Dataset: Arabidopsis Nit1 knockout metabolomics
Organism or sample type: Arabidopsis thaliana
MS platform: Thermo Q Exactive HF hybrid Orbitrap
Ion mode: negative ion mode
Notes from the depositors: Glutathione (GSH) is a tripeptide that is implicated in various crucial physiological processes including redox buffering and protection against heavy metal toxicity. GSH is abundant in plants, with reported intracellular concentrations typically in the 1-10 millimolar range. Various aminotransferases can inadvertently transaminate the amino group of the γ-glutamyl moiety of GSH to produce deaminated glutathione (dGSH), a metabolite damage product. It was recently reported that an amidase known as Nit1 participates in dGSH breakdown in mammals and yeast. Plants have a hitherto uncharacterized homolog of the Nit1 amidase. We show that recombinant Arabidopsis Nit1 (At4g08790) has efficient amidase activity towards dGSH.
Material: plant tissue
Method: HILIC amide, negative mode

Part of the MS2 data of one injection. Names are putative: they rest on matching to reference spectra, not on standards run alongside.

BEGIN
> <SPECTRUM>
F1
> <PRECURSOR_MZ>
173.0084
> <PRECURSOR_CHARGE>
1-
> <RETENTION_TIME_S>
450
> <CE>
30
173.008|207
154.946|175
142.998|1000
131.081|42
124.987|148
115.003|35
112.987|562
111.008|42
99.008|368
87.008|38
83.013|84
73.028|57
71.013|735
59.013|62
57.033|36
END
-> Dehydroascorbic acid, C6H6O6, [M-H]-, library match (level 2). SMILES O=C1OC(C(O)CO)C(=O)C1=O Stereochemistry is not determined.
Peak formulas, by exact mass: 173.008 C6H5O6- (precursor) | 142.998 C5H3O5- | 115.003 C4H3O4- | 112.987 C4HO4- from *C1OC(=O)C(=O)C1=O | 111.008 C5H3O3- | 99.008 C4H3O3- | 87.008 C3H3O3- | 83.013 C4H3O2- | 73.028 C3H5O2- | 71.013 C3H3O2- | 59.013 C2H3O2- acetate or sugar cross-ring ion | 57.033 C3H5O-

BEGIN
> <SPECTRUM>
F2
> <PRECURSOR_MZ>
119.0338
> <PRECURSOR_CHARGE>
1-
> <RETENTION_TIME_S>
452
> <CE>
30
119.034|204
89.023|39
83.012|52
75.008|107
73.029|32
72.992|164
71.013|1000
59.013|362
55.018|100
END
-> Ion formula C4H7O4-; adduct and structure open. (p = 0.92).
Peak formulas, by exact mass: 119.034 C4H7O4- (precursor) | 83.012 C4H3O2- | 75.008 C2H3O3- | 72.992 C2HO3- | 71.013 C3H3O2- | 59.013 C2H3O2- | 55.018 C3H3O-

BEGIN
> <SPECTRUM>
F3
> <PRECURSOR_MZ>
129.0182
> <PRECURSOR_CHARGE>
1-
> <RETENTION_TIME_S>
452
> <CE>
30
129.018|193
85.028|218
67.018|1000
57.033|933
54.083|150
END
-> Ion formula C5H5O4-; adduct and structure open. May be an in-source fragment. (p = 1.00).
Peak formulas, by exact mass: 129.018 C5H5O4- (precursor) | 85.028 C4H5O2- | 67.018 C4H3O- | 57.033 C3H5O-

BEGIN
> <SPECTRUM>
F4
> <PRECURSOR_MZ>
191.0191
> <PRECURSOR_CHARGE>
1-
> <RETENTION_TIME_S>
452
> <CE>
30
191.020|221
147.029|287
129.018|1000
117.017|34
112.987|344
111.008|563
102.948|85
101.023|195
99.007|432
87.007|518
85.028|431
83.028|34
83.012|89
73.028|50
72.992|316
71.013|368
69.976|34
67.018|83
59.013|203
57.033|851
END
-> Ion formula C6H7O7-; adduct and structure open. (p = 1.00).
Peak formulas, by exact mass: 191.020 C6H7O7- (precursor) | 147.029 C5H7O5- | 129.018 C5H5O4- | 112.987 C4HO4- | 111.008 C5H3O3- | 101.023 C4H5O3- | 99.007 C4H3O3- | 87.007 C3H3O3- | 85.028 C4H5O2- | 83.012 C4H3O2- | 73.028 C3H5O2- | 72.992 C2HO3- | 71.013 C3H3O2- | 67.018 C4H3O- | 59.013 C2H3O2- | 57.033 C3H5O-

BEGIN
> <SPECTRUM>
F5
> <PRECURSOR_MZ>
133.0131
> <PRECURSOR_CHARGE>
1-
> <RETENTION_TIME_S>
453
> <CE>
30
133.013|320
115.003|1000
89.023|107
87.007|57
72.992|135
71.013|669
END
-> C4H6O5, seen as [M-H]-. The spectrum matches Malic acid, O=C(O)CC(O)C(=O)O (MSI level 2).
Peak formulas, by exact mass: 133.013 C4H5O5- (precursor) | 115.003 C4H3O4- | 89.023 C3H5O3- | 87.007 C3H3O3- | 72.992 C2HO3- | 71.013 C3H3O2-

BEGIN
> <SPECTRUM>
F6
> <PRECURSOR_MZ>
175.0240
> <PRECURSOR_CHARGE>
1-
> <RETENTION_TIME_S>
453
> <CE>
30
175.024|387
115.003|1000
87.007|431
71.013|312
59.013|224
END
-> Neutral formula C6H8O6 ([M-H]-); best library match Ascorbic acid, SMILES O=C1OC(C(O)CO)C(O)=C1O. Alternative with the same formula: OCC(O)c1oc(O)c(O)c1O.
Peak formulas, by exact mass: 175.024 C6H7O6- (precursor) | 115.003 C4H3O4- | 87.007 C3H3O3- | 71.013 C3H3O2- | 59.013 C2H3O2-

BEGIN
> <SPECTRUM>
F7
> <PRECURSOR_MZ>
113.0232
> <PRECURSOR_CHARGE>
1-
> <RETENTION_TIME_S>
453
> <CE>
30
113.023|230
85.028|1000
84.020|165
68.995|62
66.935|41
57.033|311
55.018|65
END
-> Ion C5H5O3-, likely [M-H]- of C5H6O3; structure open. Class: Organooxygen compounds. (p = 0.98).
Possible structures for C5H6O3 [M-H]- (probability): CC1=C(O)C(=O)CO1 31% | 3-hydroxy-2-oxopent-3-enal, CC=C(O)C(=O)C=O 5% | 5-hydroxy-2-oxopent-3-enal, O=CC(=O)C=CCO 4% | CC1=COC(O)C1=O (in silico) 3% | something else 57%
Peak formulas, by exact mass: 113.023 C5H5O3- (precursor) | 85.028 C4H5O2- | 57.033 C3H5O- | 55.018 C3H3O-

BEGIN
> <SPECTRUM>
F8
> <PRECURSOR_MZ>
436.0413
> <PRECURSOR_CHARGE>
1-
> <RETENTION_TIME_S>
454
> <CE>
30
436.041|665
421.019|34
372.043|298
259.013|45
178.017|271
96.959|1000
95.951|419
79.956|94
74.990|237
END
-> Glucoraphanin, C12H23NO10S3, [M-H]-, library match (level 2). SMILES C1(SC(CCCCS(C)=O)=NOS(=O)(=O)O)OC(CO)C(O)C(O)C1O.
Peak formulas, by exact mass: 436.041 C12H22NO10S3- (precursor) | 372.043 C11H18NO9S2- from *CCCCC(=NOS(=O)(=O)O)SC1OC(CO)C(O)C(O)C1O | 178.017 C5H8NO4S- | 96.959 HO4S- hydrogen sulfate | 74.990 C2H3OS-

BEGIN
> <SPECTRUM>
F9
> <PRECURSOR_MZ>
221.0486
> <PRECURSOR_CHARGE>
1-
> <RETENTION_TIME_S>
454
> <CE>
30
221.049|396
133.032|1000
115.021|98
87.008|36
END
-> Best ion formula, uncertain: C8H13O5S-. (p = 0.64).
Peak formulas, by exact mass: 221.049 C8H13O5S- (precursor) | 133.032 C5H9O2S- | 115.021 C5H7OS-

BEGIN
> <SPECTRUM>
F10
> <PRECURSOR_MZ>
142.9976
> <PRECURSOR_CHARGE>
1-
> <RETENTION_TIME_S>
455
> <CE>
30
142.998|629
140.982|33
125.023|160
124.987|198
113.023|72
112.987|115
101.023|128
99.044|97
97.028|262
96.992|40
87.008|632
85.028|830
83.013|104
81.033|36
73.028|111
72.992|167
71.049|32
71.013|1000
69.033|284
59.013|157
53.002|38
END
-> Ion formula C5H3O5-; adduct and structure open. (p = 1.00).
Peak formulas, by exact mass: 142.998 C5H3O5- (precursor) | 112.987 C4HO4- | 87.008 C3H3O3- | 72.992 C2HO3- | 71.013 C3H3O2- | 59.013 C2H3O2-

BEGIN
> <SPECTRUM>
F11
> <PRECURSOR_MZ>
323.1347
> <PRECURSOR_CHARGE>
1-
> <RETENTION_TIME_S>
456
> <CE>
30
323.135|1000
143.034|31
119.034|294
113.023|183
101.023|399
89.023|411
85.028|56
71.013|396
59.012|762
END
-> Ion C13H23O9-, likely [M-H]- of C13H24O9; structure open. (p = 0.97).
Peak formulas, by exact mass: 323.135 C13H23O9- (precursor) | 143.034 C6H7O4- | 119.034 C4H7O4- | 113.023 C5H5O3- | 101.023 C4H5O3- | 89.023 C3H5O3- | 85.028 C4H5O2- | 71.013 C3H3O2- | 59.012 C2H3O2-

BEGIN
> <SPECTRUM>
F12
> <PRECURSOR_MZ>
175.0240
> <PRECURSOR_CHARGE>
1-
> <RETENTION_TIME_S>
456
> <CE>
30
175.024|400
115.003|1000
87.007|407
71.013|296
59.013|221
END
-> C6H8O6, seen as [M-H]-. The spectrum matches Ascorbic acid, O=C1OC(C(O)CO)C(O)=C1O (MSI level 2). Could also be OCC(O)c1oc(O)c(O)c1O.
Peak formulas, by exact mass: 175.024 C6H7O6- (precursor) | 115.003 C4H3O4- | 87.007 C3H3O3- | 71.013 C3H3O2- | 59.013 C2H3O2-

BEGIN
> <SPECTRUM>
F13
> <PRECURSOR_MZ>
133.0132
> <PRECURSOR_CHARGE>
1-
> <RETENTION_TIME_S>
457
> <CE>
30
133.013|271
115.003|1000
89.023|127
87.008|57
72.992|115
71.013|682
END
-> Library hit: Malic acid; C4H6O5; [M-H]-; O=C(O)CC(O)C(=O)O.
Peak formulas, by exact mass: 133.013 C4H5O5- (precursor) | 115.003 C4H3O4- | 89.023 C3H5O3- | 87.008 C3H3O3- | 72.992 C2HO3- | 71.013 C3H3O2-

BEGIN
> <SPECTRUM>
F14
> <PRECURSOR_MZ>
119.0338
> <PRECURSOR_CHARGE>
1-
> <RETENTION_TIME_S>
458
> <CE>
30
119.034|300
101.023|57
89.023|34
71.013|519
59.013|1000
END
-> Ion formula C4H7O4-; adduct and structure open. (p = 0.92).
Peak formulas, by exact mass: 119.034 C4H7O4- (precursor) | 101.023 C4H5O3- | 71.013 C3H3O2- | 59.013 C2H3O2-

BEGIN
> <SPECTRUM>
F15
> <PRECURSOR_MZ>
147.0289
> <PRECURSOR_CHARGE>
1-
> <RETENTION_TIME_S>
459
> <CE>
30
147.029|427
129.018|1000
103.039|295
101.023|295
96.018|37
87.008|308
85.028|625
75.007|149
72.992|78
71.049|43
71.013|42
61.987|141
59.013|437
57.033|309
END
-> Ion formula C5H7O5-; adduct and structure open. (p = 1.00).
Peak formulas, by exact mass: 147.029 C5H7O5- (precursor) | 129.018 C5H5O4- | 103.039 C4H7O3- | 101.023 C4H5O3- | 87.008 C3H3O3- | 85.028 C4H5O2- | 75.007 C2H3O3- | 72.992 C2HO3- | 71.013 C3H3O2- | 59.013 C2H3O2- | 57.033 C3H5O-

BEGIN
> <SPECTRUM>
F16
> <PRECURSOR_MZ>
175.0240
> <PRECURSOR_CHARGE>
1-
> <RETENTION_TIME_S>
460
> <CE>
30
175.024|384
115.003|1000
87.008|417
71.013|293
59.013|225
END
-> Level 2: Ascorbic acid | C6H8O6 | [M-H]- | C1(=O)OC(C(O)CO)C(O)=C1O Alternative with the same formula: OCC(O)c1oc(O)c(O)c1O.
Peak formulas, by exact mass: 175.024 C6H7O6- (precursor) | 115.003 C4H3O4- | 87.008 C3H3O3- | 71.013 C3H3O2- | 59.013 C2H3O2-

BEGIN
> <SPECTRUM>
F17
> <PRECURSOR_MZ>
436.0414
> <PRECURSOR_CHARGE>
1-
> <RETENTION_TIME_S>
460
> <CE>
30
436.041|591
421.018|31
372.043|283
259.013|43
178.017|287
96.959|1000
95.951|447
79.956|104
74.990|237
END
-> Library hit: Glucoraphanin; C12H23NO10S3; [M-H]-; CS(=O)CCCCC(=NOS(=O)(=O)O)SC1OC(CO)C(O)C(O)C1O.
Peak formulas, by exact mass: 436.041 C12H22NO10S3- (precursor) | 372.043 C11H18NO9S2- from *CCCCC(=NOS(=O)(=O)O)SC1OC(CO)C(O)C(O)C1O | 178.017 C5H8NO4S- | 96.959 HO4S- hydrogen sulfate | 74.990 C2H3OS-

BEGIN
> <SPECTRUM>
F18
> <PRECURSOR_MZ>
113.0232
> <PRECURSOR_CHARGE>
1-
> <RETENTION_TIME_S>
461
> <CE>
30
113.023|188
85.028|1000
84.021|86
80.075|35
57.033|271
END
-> Ion C5H5O3-, likely [M-H]- of C5H6O3; structure open. (p = 0.98).
Possible structures for C5H6O3 [M-H]- (probability): CC1=C(O)C(=O)CO1 31% | 3-hydroxy-2-oxopent-3-enal, CC=C(O)C(=O)C=O 5% | 5-hydroxy-2-oxopent-3-enal, O=CC(=O)C=CCO 4% | CC1=COC(O)C1=O (in silico) 3% | something else 57%
Peak formulas, by exact mass: 113.023 C5H5O3- (precursor) | 85.028 C4H5O2- | 57.033 C3H5O-

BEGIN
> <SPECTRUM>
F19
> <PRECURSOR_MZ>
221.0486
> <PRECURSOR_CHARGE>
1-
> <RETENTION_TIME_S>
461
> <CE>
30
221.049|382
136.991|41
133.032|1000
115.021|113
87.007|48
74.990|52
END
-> Best ion formula, uncertain: C8H13O5S-. (p = 0.64).
Peak formulas, by exact mass: 221.049 C8H13O5S- (precursor) | 136.991 C3H5O4S- | 133.032 C5H9O2S- | 115.021 C5H7OS- | 87.007 C3H3O3- | 74.990 C2H3OS-

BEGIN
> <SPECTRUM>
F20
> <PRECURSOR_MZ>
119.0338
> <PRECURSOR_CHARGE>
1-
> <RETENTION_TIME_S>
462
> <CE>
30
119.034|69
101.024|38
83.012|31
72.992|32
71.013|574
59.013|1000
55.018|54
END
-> Ion formula C4H7O4-; adduct and structure open. (p = 0.92).
Peak formulas, by exact mass: 119.034 C4H7O4- (precursor) | 71.013 C3H3O2- | 59.013 C2H3O2- | 55.018 C3H3O-

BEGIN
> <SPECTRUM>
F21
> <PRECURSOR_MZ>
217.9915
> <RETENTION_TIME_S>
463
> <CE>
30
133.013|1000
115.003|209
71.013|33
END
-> Not annotated.

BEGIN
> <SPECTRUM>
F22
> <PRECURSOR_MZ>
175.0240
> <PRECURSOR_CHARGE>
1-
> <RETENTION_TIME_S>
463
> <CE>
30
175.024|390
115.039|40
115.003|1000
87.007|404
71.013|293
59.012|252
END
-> C6H8O6, seen as [M-H]-. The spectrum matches Ascorbic acid, O=C1OC(C(O)CO)C(O)=C1O (MSI level 2). Alternative with the same formula: OCC(O)c1oc(O)c(O)c1O.
Peak formulas, by exact mass: 175.024 C6H7O6- (precursor) | 115.003 C4H3O4- | 87.007 C3H3O3- | 71.013 C3H3O2- | 59.012 C2H3O2-

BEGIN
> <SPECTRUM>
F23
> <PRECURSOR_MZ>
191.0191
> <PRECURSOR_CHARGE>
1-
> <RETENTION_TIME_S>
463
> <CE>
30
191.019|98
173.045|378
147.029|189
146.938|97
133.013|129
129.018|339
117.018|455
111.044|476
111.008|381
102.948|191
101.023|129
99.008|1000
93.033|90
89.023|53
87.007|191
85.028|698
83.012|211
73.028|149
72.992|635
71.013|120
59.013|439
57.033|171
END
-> Ion formula C6H7O7-; adduct and structure open. (p = 0.99).
Peak formulas, by exact mass: 191.019 C6H7O7- (precursor) | 147.029 C5H7O5- | 133.013 C4H5O5- | 129.018 C5H5O4- | 117.018 C4H5O4- | 111.008 C5H3O3- | 101.023 C4H5O3- | 99.008 C4H3O3- | 89.023 C3H5O3- | 87.007 C3H3O3- | 85.028 C4H5O2- | 83.012 C4H3O2- | 73.028 C3H5O2- | 72.992 C2HO3- | 71.013 C3H3O2- | 59.013 C2H3O2- | 57.033 C3H5O-

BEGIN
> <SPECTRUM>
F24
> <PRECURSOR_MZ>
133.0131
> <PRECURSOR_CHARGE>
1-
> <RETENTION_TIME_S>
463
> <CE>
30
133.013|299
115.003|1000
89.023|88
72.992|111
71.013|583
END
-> Ion formula C4H5O5-; adduct and structure open. (p = 0.92).
Peak formulas, by exact mass: 133.013 C4H5O5- (precursor) | 115.003 C4H3O4- | 89.023 C3H5O3- | 72.992 C2HO3- | 71.013 C3H3O2-

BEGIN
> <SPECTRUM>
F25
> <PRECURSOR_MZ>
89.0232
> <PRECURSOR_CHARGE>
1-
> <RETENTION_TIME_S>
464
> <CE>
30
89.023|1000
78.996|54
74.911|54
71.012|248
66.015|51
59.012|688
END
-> The ion is best explained as C3H5O3-.
Peak formulas, by exact mass: 89.023 C3H5O3- (precursor) | 71.012 C3H3O2- | 59.012 C2H3O2-
